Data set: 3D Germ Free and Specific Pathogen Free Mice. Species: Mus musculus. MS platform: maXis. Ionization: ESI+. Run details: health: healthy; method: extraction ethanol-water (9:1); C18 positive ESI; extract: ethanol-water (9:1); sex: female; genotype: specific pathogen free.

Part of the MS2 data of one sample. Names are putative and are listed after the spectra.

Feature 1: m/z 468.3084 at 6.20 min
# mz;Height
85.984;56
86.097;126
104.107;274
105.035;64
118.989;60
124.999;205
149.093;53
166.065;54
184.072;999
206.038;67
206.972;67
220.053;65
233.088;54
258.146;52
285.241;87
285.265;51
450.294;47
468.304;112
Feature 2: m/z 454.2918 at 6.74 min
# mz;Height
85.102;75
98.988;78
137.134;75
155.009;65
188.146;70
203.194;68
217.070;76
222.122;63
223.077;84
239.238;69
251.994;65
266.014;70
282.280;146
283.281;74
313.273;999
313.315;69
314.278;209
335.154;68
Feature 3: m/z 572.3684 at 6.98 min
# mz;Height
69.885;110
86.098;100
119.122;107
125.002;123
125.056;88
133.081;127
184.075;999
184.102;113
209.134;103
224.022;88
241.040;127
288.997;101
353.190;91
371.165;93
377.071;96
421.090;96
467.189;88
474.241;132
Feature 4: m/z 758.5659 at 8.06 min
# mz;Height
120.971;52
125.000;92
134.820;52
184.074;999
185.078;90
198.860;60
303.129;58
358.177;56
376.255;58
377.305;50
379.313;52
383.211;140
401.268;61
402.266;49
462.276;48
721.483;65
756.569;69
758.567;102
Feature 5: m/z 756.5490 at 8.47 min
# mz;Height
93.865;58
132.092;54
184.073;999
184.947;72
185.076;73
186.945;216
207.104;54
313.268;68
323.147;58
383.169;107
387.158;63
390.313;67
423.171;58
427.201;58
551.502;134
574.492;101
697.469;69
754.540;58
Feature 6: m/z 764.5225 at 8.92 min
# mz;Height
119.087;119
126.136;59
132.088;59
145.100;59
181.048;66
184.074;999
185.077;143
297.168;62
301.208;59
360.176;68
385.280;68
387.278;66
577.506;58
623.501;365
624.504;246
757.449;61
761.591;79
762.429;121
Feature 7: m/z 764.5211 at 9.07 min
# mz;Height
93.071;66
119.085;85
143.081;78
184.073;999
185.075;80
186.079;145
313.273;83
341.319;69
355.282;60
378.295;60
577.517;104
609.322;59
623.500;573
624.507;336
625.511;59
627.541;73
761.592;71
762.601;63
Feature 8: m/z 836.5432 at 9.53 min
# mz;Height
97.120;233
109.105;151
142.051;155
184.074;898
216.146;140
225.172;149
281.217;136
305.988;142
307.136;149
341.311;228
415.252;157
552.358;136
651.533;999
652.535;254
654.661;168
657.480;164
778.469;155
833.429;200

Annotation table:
1 (468.3084): Lipid: LPC 14:0 (C22H46NO7P, [M+H]+). Branching and the place of the chain on the backbone are not determined.
Assigned peaks: 468.304 C22H47NO7P+ (precursor); 285.241 C17H33O3+; 258.146 C9H25NO5P+; 184.072 C5H15NO4P+; 166.065 C12H8N+; 124.999 C2H6O4P+; 118.989 C3H4O3P+; 104.107 C5H14NO+; 86.097 C5H12N+
2 (454.2918): Ion formula C21H45NO7P+; adduct and structure open. Class: Glycerophospholipids.
Assigned peaks: 313.273 C19H37O3+; 282.280 C18H36NO+; 239.238 C16H31O+; 85.102 C6H13+
3 (572.3684): Lipid: LPC 22:4 (C30H54NO7P, [M+H]+).
Assigned peaks: 353.190 C19H30O4P+; 184.075 C12H10NO+
4 (758.5659): PC 34:2, C42H80NO8P, [M+H]+; phosphatidylcholine by its class-specific fragments.
Assigned peaks: 758.567 C42H81NO8P+ (precursor); 402.266 C24H36NO4+; 377.305 C24H41O3+; 358.177 C17H29NO5P+; 184.074 C5H15NO4P+; 125.000 C2H6O4P+
5 (756.5490): phosphatidylcholine; PC 34:3; C42H78NO8P; [M+H]+.
Assigned peaks: 574.492 C33H69NO4P+; 551.502 C35H67O4+; 390.313 C21H45NO3P+; 184.947 C2H2O8P+; 184.073 C5H15NO4P+
6 (764.5225): Ion formula C43H75NO8P+; adduct and structure open. Class: Glycerophospholipids.
Assigned peaks: 297.168 C16H25O5+; 184.074 C5H15NO4P+; 181.048 C9H9O4+; 145.100 C11H13+
7 (764.5211): Ion formula C43H75NO8P+; adduct and structure open. Class: Glycerophospholipids. Confidence 0.99.
Assigned peaks: 577.517 C37H69O4+; 341.319 C25H41+; 313.273 C19H37O3+; 184.073 C5H15NO4P+; 119.085 C9H11+
8 (836.5432): Level 3: PS 40:6 | C46H78NO10P | [M+H]+.
Assigned peaks: 778.469 C42H69NO10P+ (loss of C4H10); 552.358 C31H53O6P+•; 307.136 C23H17N+•
